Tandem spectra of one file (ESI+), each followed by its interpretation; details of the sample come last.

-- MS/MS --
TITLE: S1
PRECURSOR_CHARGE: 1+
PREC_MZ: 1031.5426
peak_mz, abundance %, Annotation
75.045, 5, C3H7O2+
81.034, 4, C5H5O+
81.071, 5, C6H9+
83.050, 12, C5H7O+
85.029, 100, C4H5O2+
97.029, 7, C5H5O2+
97.066, 5, C6H9O+
99.045, 4, 
107.086, 4, C8H11+
109.065, 13, C7H9O+
109.102, 10, C8H13+
111.044, 9, C6H7O2+
115.076, 8, C6H11O2+
121.101, 5, C9H13+
127.039, 7, C6H7O3+
129.055, 33, C6H9O3+
131.086, 4, 
133.101, 7, C10H13+
145.050, 5, C6H9O4+
145.102, 4, C11H13+
147.065, 11, C6H11O4+
147.117, 9, C11H15+
157.101, 16, C12H13+
159.117, 6, C12H15+
167.107, 7, C10H15O2+
197.133, 4, 
239.093, 4, C12H15O5+
253.195, 38, C19H25+
271.206, 21, C19H27O+
293.124, 6, C12H21O8+
397.311, 7, C27H41O2+
415.321, 23, C27H43O3+
577.377, 4, C33H53O8+
725.374, 5, C37H57O14+
869.488, 35, C45H73O16+
1031.542, 39, C51H83O21+ precursor
-> The ion is C51H83O21+. Likely class: Steroids and steroid derivatives. Confidence 1.00. It comes off at 2.2 min.

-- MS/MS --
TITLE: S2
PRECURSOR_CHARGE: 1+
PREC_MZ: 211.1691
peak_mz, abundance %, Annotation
55.055, 6, C4H7+
67.055, 11, C5H7+
69.034, 7, C4H5O+
69.071, 16, C5H9+
81.071, 18, C6H9+
83.050, 13, C5H7O+
83.086, 10, C6H11+
85.065, 4, 
93.070, 7, C7H9+
95.086, 32, C7H11+
97.102, 4, 
99.081, 4, C6H11O+
105.070, 5, C8H9+
107.086, 20, C8H11+
109.065, 12, C7H9O+
109.102, 100, C8H13+
119.086, 21, 
121.102, 12, C9H13+ (C4H10O2 lost)
123.081, 14, C8H11O+ (C5H12O lost)
123.117, 12, C9H15+ (C4H8O2 lost)
133.101, 18, C10H13+ (C3H10O2 lost)
135.117, 82, C10H15+ (C3H8O2 lost)
137.096, 21, C9H13O+ (C4H10O lost)
149.133, 8, C11H17+ (C2H6O2 lost)
151.112, 11, C10H15O+ (C3H8O lost)
151.148, 14, C11H19+ (C2H4O2 lost)
153.127, 3, 
175.148, 24, C13H19+ (2 H2O lost)
193.159, 21, C13H21O+ (H2O lost)
-> Likely formula C13H22O2 ([M+H]+, ion C13H23O2+). Confidence 0.83. It comes off at 2.2 min.

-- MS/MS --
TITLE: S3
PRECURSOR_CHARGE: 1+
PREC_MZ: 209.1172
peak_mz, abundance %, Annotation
84.961, 5, 
107.050, 17, C7H7O+
135.081, 100, C9H11O+ (C3H6O2 lost)
209.117, 14, C12H17O3+ precursor
-> The ion is C12H17O3+. Confidence 0.99. It comes off at 2.4 min.

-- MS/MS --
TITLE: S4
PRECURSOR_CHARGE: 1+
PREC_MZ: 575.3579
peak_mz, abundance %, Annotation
61.029, 3, C2H5O2+
69.034, 4, C4H5O+
69.071, 4, C5H9+
81.070, 15, C6H9+
81.077, 2, 
85.029, 9, C4H5O2+
87.044, 3, C4H7O2+
91.055, 3, C7H7+
95.086, 5, C7H11+
97.029, 4, C5H5O2+
107.086, 6, C8H11+
111.044, 4, C6H7O2+
121.102, 5, C9H13+
125.096, 5, C8H13O+
127.039, 3, C6H7O3+
131.086, 6, C10H11+
139.112, 8, C9H15O+
143.085, 3, C11H11+
145.101, 4, C11H13+
147.117, 3, C11H15+
157.101, 8, C12H13+
159.117, 4, C12H15+
163.112, 4, C11H15O+
165.127, 4, 
167.107, 3, C10H15O2+
171.117, 6, C13H15+
181.123, 5, C11H17O2+
211.148, 6, C16H19+
213.164, 22, C16H21+
251.179, 5, C19H23+
260.036, 2, 
358.942, 2, 
575.357, 100, C33H51O8+ precursor
-> The ion is C33H51O8+. Confidence 0.93. It comes off at 2.5 min.
Ranked candidates: floribundasaponin A, CC1CCC2(OC1)OC1CC3C4CC=C5CC(OC6OC(CO)C(O)C(O)C6O)CCC5(C)C4CCC3(C)C1(O)C2C as [M+H-H2O]+: 7%; CC1=C(CCC(C)COC2OC(CO)C(O)C(O)C2O)OC2CC3C4CCC5=CC(=O)CCC5(C)C4CCC3(C)C12 as [M+H]+: 3%; CC1CCC2(OC1)OC1C=C3C4CC=C5CC(OC6OC(CO)C(O)C(O)C6O)CCC5(C)C4CCC3(C)C1C2C as [M+H]+ (in silico): 3%; not listed: 87%

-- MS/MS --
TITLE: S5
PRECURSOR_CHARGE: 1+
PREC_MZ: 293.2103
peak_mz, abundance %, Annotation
55.055, 11, C4H7+
57.034, 10, C3H5O+
67.055, 10, C5H7+
69.034, 5, C4H5O+
69.071, 7, C5H9+
71.050, 31, C4H7O+
75.045, 12, C3H7O2+
79.055, 9, C6H7+
81.070, 8, C6H9+
83.050, 27, C5H7O+
83.086, 6, C6H11+
85.029, 100, C4H5O2+
91.055, 6, C7H7+
93.070, 8, C7H9+
95.049, 7, C6H7O+
95.086, 13, C7H11+
97.065, 10, C6H9O+
97.102, 12, C7H13+
105.070, 7, C8H9+
107.086, 26, C8H11+
111.044, 27, C6H7O2+
121.101, 6, C9H13+
125.096, 6, C8H13O+
127.039, 9, C6H7O3+
129.054, 31, C6H9O3+
147.044, 7, C9H7O2+
147.064, 10, 
153.054, 19, C8H9O3+
157.049, 7, 
171.065, 8, 
180.965, 6, 
201.075, 7, 
239.090, 16, 
257.101, 10, 
275.198, 26, 
293.210, 10, C18H29O3+ precursor
-> The ion is C18H29O3+. Confidence 1.00. It comes off at 2.5 min.

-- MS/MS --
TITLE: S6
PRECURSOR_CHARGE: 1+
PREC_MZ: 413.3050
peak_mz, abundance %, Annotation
69.071, 3, C5H9+
81.071, 6, C6H9+
91.055, 3, C7H7+
93.070, 3, C7H9+
105.070, 3, C8H9+
107.086, 3, C8H11+
111.044, 5, C6H7O2+
125.096, 6, C8H13O+
131.086, 6, C10H11+
133.102, 5, C10H13+
135.080, 3, C9H11O+
135.116, 3, C10H15+
139.112, 7, C9H15O+
143.086, 4, C11H11+
145.101, 5, C11H13+
149.096, 4, C10H13O+
157.101, 10, C12H13+
163.112, 5, C11H15O+
167.106, 4, C10H15O2+
171.117, 5, C13H15+
172.190, 2, 
185.132, 4, C14H17+
211.148, 4, C16H19+
213.163, 32, C16H21+
229.074, 5, 
229.159, 3, C16H21O+
231.175, 4, C16H23O+
247.085, 3, 
251.180, 5, C19H23+
269.189, 4, C19H25O+
315.233, 4, C21H31O2+ (C6H10O lost)
331.158, 3, 
367.179, 9, 
385.190, 6, 
395.297, 6, C27H39O2+ (H2O lost)
413.305, 100, C27H41O3+ precursor
-> The ion is C27H41O3+. Confidence 0.98. It comes off at 2.5 min.

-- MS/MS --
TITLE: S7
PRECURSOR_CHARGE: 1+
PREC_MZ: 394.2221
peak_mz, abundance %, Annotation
98.097, 5, 
107.050, 7, C7H7O+
135.081, 77, C9H11O+
209.117, 100, C12H17O3+
377.195, 5, C21H29O6+ (NH3 lost)
-> Bisphenol A bis(2,3-dihydroxypropyl) ether, CC(C)(c1ccc(OCC(O)CO)cc1)c1ccc(OCC(O)CO)cc1; C21H28O6, [M+NH4]+. No standard was run. Likely class: Benzene and substituted derivatives. Confidence 0.93. It comes off at 2.6 min.
Ranked candidates for C21H28O6 [M+NH4]+: Bisphenol A bis(2,3-dihydroxypropyl) ether, CC(C)(c1ccc(OCC(O)CO)cc1)c1ccc(OCC(O)CO)cc1: 93%; not listed: 7%

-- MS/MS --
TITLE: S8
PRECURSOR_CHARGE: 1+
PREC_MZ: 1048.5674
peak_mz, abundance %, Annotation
75.045, 4, C3H7O2+
81.070, 3, 
83.050, 14, C5H7O+
85.029, 100, C4H5O2+
95.086, 4, 
97.029, 7, C5H5O2+
107.086, 4, C8H11+
109.101, 6, C8H13+
111.044, 11, C6H7O2+
119.086, 4, 
121.101, 9, C9H13+
127.039, 8, C6H7O3+
129.055, 36, C6H9O3+
133.101, 8, C10H13+
145.049, 4, 
145.101, 3, 
147.065, 9, C6H11O4+
147.117, 9, C11H15+
153.054, 4, 
157.101, 14, C12H13+
159.117, 7, C12H15+
171.116, 4, 
229.195, 5, C17H25+
239.091, 4, C12H15O5+
253.195, 41, C19H25+
271.205, 27, 
293.122, 6, C12H21O8+
397.309, 8, C27H41O2+
415.320, 37, C27H43O3+
577.372, 17, C33H53O8+
723.427, 8, 
869.487, 18, 
1031.538, 12, 
-> [M+NH4]+ of C51H82O21: Pseudoprotodioscin, CC1=C(CCC(C)COC2OC(CO)C(O)C(O)C2O)OC2CC3C4CC=C5CC(OC6OC(CO)C(OC7OC(C)C(O)C(O)C7O)C(O)C6OC6OC(C)C(O)C(O)C6O)CCC5(C)C4CCC3(C)C12, or an isomer much like it. Likely class: Steroids and steroid derivatives. Confidence 0.91. It comes off at 2.7 min.
Ranked candidates for C51H82O21 [M+NH4]+: Pseudoprotodioscin, CC1=C(CCC(C)COC2OC(CO)C(O)C(O)C2O)OC2CC3C4CC=C5CC(OC6OC(CO)C(OC7OC(C)C(O)C(O)C7O)C(O)C6OC6OC(C)C(O)C(O)C6O)CCC5(C)C4CCC3(C)C12: 19%; CC1=C(CCC(C)COC2OC(CO)C(O)C(O)C2O)OC2CC3C4CC=C5CC(OC6OC(CO)C(O)C(OC7OC(C)C(O)C(O)C7O)C6OC6OC(C)C(O)C(O)C6O)CCC5(C)C4CCC3(C)C12: 6%; CC1=C(CCC(C)COC2C(O)OC(CO)C(O)C2O)OC2CC3C4CC=C5CC(OC6OC(CO)C(OC7OC(C)C(O)C(O)C7O)C(O)C6OC6OC(C)C(O)C(O)C6O)CCC5(C)C4CCC3(C)C12: 5%; not listed: 70%

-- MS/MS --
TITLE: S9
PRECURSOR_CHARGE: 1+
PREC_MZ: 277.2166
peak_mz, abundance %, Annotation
55.055, 10, C4H7+
67.055, 32, C5H7+
69.071, 11, C5H9+
71.087, 9, C5H11+
79.055, 35, C6H7+
81.071, 33, C6H9+
83.086, 7, C6H11+
91.055, 11, C7H7+
93.071, 46, C7H9+
95.050, 12, C6H7O+
95.087, 24, C7H11+
97.102, 6, C7H13+
99.081, 6, C6H11O+
105.071, 11, C8H9+
107.087, 27, C8H11+
109.066, 7, C7H9O+
109.102, 12, C8H13+
119.086, 13, C9H11+
121.102, 22, C9H13+
131.086, 4, C10H11+
133.102, 10, C10H13+
135.118, 17, C10H15+
145.102, 5, C11H13+
147.117, 8, C11H15+
149.133, 15, C11H17+
151.112, 8, C10H15O+
161.133, 8, C12H17+
163.112, 4, C11H15O+
163.149, 7, C12H19+
165.128, 5, C11H17O+
179.144, 5, C12H19O+ (C6H10O lost)
189.128, 5, C13H17O+ (C5H12O lost)
241.195, 4, C18H25+ (2 H2O lost)
253.882, 6, 
259.207, 8, C18H27O+ (H2O lost)
277.217, 100, C18H29O2+ precursor
-> The ion is C18H29O2+. Confidence 1.00. It comes off at 2.7 min.

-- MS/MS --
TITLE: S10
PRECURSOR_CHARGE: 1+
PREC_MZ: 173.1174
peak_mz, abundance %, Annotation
55.055, 7, C4H7+
59.050, 7, C3H7O+
67.055, 92, C5H7+
71.050, 3, 
81.071, 9, C6H9+ (C3H8O3 lost)
83.086, 8, C6H11+ (C3H6O3 lost)
91.055, 4, C7H7+ (C2H10O3 lost)
95.086, 4, C7H11+ (C2H6O3 lost)
109.102, 100, C8H13+ (CH2O2 + H2O lost)
119.086, 7, C9H11+ (3 H2O lost)
122.020, 10, 
137.096, 4, 
150.014, 15, 
173.118, 14, C9H17O3+ precursor
-> The ion is C9H17O3+. Confidence 1.00. It comes off at 2.8 min.

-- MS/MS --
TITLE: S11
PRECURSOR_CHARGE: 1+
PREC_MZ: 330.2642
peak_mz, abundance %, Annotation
55.055, 11, C4H7+
57.034, 5, C3H5O+
67.055, 36, C5H7+
69.071, 10, C5H9+
71.086, 5, C5H11+
79.055, 10, C6H7+
81.071, 25, C6H9+
83.086, 12, C6H11+
91.055, 6, C7H7+
93.070, 11, C7H9+
95.086, 10, C7H11+
97.065, 5, C6H9O+
97.102, 15, C7H13+
99.081, 5, C6H11O+
105.070, 4, 
107.086, 9, C8H11+
109.102, 66, C8H13+
119.086, 10, C9H11+
121.101, 6, C9H13+
123.117, 5, C9H15+
125.097, 16, C8H13O+
135.117, 7, C10H15+
137.096, 7, C9H13O+
151.111, 7, C10H15O+
155.107, 11, C9H15O2+
165.127, 4, 
173.117, 100, C9H17O3+
189.112, 10, C9H17O4+
190.144, 5, C9H20NO3+
237.908, 10, 
249.221, 5, C17H29O+ (CH7NO3 lost)
255.919, 6, 
265.904, 5, 
277.216, 39, C18H29O2+ (2 H2O + NH3 lost)
295.227, 34, C18H31O3+ (H2O + NH3 lost)
330.263, 5, C18H36NO4+ precursor
-> Likely formula C18H32O4 ([M+NH4]+, ion C18H36NO4+). Confidence 0.95. It comes off at 2.8 min.

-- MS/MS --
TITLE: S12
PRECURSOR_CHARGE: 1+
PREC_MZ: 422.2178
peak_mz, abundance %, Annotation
57.034, 13, C3H5O+
103.040, 68, C4H7O3+
107.050, 6, C7H7O+
135.081, 100, C9H11O+
173.096, 20, C12H13O+
191.107, 4, C12H15O2+
209.117, 83, C12H17O3+
219.102, 8, C13H15O3+
237.112, 53, C13H17O4+
387.178, 8, 
422.217, 9, C22H32NO7+ precursor
-> Likely formula C22H28O7 ([M+NH4]+, ion C22H32NO7+). Likely class: Benzene and substituted derivatives. Confidence 0.99. It comes off at 2.8 min.
Ranked candidates for C22H28O7 [M+NH4]+: CC(C)(c1ccc(OCC(O)CO)cc1)c1ccc(OCC(O)COC=O)cc1 (in silico): 19%; CC(C)(c1ccc(OCC(O)CO)cc1)c1ccc(OCC(CO)OC=O)cc1 (in silico): 3%; not listed: 78%

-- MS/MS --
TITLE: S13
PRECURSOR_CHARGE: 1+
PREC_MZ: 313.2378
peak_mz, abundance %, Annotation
55.019, 20, C3H3O+
55.055, 27, C4H7+
57.034, 13, 
67.055, 100, C5H7+
69.071, 49, C5H9+
71.086, 14, C5H11+
79.055, 24, C6H7+
81.071, 54, C6H9+
83.050, 10, C5H7O+
83.086, 23, C6H11+
84.960, 11, 
91.055, 12, C7H7+
93.071, 41, C7H9+
95.086, 42, C7H11+
97.066, 11, C6H9O+
97.102, 34, C7H13+
107.086, 28, C8H11+
109.102, 99, C8H13+
119.086, 20, C9H11+
121.102, 21, C9H13+
123.081, 17, C8H11O+
125.096, 28, C8H13O+
135.117, 15, C10H15+
137.096, 23, C9H13O+
139.112, 32, C9H15O+
147.117, 11, C11H15+
151.112, 13, C10H15O+
155.107, 12, C9H15O2+
173.117, 91, 
189.112, 17, C9H17O4+
192.911, 23, 
210.922, 22, 
248.901, 18, 
266.912, 30, 
277.217, 67, C18H29O2+ (2 H2O lost)
295.227, 71, C18H31O3+ (H2O lost)
-> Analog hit: FA 18:2;O | [M+H]+ | delta +15.9949 | +O. Formula C18H32O4, [M+H]+. Treat the relationship as a lead only. It comes off at 3.0 min.

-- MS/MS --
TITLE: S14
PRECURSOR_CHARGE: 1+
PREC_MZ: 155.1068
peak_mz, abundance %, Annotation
55.055, 12, C4H7+
59.050, 6, C3H7O+ (C6H8O lost)
67.055, 100, C5H7+ (C4H8O2 lost)
69.071, 4, 
71.050, 4, C4H7O+ (C5H8O lost)
72.938, 20, 
81.071, 16, C6H9+ (C3H6O2 lost)
83.086, 7, C6H11+ (C3H4O2 lost)
85.066, 3, 
90.949, 9, 
91.055, 3, 
109.102, 30, C8H13+ (CH2O2 lost)
111.081, 4, C7H11O+ (C2H4O lost)
113.964, 15, 
131.975, 20, 
-> The ion is C9H15O2+. Confidence 1.00. It comes off at 3.0 min.

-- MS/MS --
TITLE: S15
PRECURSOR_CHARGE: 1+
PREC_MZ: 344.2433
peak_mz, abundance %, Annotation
67.055, 27, C5H7+
79.055, 19, C6H7+
81.071, 27, C6H9+
89.060, 6, 
91.055, 9, C7H7+
93.070, 27, C7H9+
95.086, 27, C7H11+
97.101, 6, C7H13+
105.070, 8, C8H9+
107.086, 22, C8H11+
109.102, 12, C8H13+
119.086, 5, C9H11+
121.101, 38, C9H13+
131.086, 14, C10H11+
133.101, 19, C10H13+
135.117, 26, C10H15+
145.101, 15, C11H13+
147.117, 12, C11H15+
149.096, 9, C10H13O+
149.133, 6, C11H17+
157.101, 5, C12H13+
159.117, 6, C12H15+
161.097, 5, C11H13O+
163.111, 9, C11H15O+
167.106, 5, 
171.116, 12, C13H15+
175.112, 9, C12H15O+
198.090, 4, 
227.180, 8, C17H23+
245.190, 14, C17H25O+ (CH9NO4 lost)
255.175, 14, C18H23O+ (H11NO4 lost)
263.201, 41, C17H27O2+ (CH7NO3 lost)
273.185, 53, C18H25O2+ (H9NO3 lost)
291.196, 100, C18H27O3+ (2 H2O + NH3 lost)
309.206, 70, C18H29O4+ (H2O + NH3 lost)
327.216, 6, C18H31O5+ (NH3 lost)
-> Likely formula C18H30O5 ([M+NH4]+, ion C18H34NO5+). Confidence 0.97. It comes off at 3.3 min.

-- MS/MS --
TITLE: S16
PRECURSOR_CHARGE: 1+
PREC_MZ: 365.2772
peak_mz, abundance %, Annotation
51.936, 3, 
95.908, 4, 
126.052, 35, C4H9NNaO2+
126.945, 5, 
240.231, 25, 
262.214, 19, C15H29NNaO+
307.272, 35, C17H36N2NaO+ (C2H2O2 lost)
329.693, 5, 
365.277, 100, C19H38N2NaO3+ precursor
-> [M+Na]+ of C19H38N2O3: Lauramidopropyl betaine, CCCCCCCCCCCC(=O)NCCC[N+](C)(C)CC(=O)[O-], or an isomer much like it. Likely class: Carboxylic acids and derivatives. Confidence 0.93. It comes off at 3.3 min.
Ranked candidates for C19H38N2O3 [M+Na]+: Lauramidopropyl betaine, CCCCCCCCCCCC(=O)NCCC[N+](C)(C)CC(=O)[O-]: 93%; not listed: 7%

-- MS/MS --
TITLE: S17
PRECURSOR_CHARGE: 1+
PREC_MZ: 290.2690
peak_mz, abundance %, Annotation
56.051, 7, C3H6N+
57.071, 5, C4H9+
58.066, 5, C3H8N+
60.045, 2, C2H6NO+
71.086, 4, C5H11+
74.061, 10, C3H8NO+
85.102, 2, C6H13+
86.061, 2, C4H8NO+
88.076, 17, C4H10NO+
118.087, 6, C5H12NO2+
122.082, 9, C4H12NO3+
196.089, 1, 
242.248, 41, C15H32NO+ (CH4O2 lost)
272.258, 2, C16H34NO2+ (H2O lost)
290.269, 100, C16H36NO3+ precursor
-> The ion is C16H36NO3+. Likely class: Organonitrogen compounds. Confidence 0.99. It comes off at 3.4 min.

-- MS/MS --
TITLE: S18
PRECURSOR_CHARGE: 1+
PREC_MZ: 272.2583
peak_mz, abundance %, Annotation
57.071, 5, C4H9+
86.061, 12, C4H8NO+
100.076, 25, C5H10NO+
109.063, 5, 
170.095, 5, 
210.920, 6, 
254.248, 100, C16H32NO+ (H2O lost)
272.258, 45, C16H34NO2+ precursor
-> Likely formula C16H33NO2 ([M+H]+, ion C16H34NO2+). Confidence 0.80. It comes off at 3.5 min.
Ranked candidates for C16H33NO2 [M+H]+: CCCCCCCCCCCCN1CCOC(O)C1 (in silico): 11%; not listed: 89%

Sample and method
Species: Solanum tuberosum
Acquired on: Orbitrap
Study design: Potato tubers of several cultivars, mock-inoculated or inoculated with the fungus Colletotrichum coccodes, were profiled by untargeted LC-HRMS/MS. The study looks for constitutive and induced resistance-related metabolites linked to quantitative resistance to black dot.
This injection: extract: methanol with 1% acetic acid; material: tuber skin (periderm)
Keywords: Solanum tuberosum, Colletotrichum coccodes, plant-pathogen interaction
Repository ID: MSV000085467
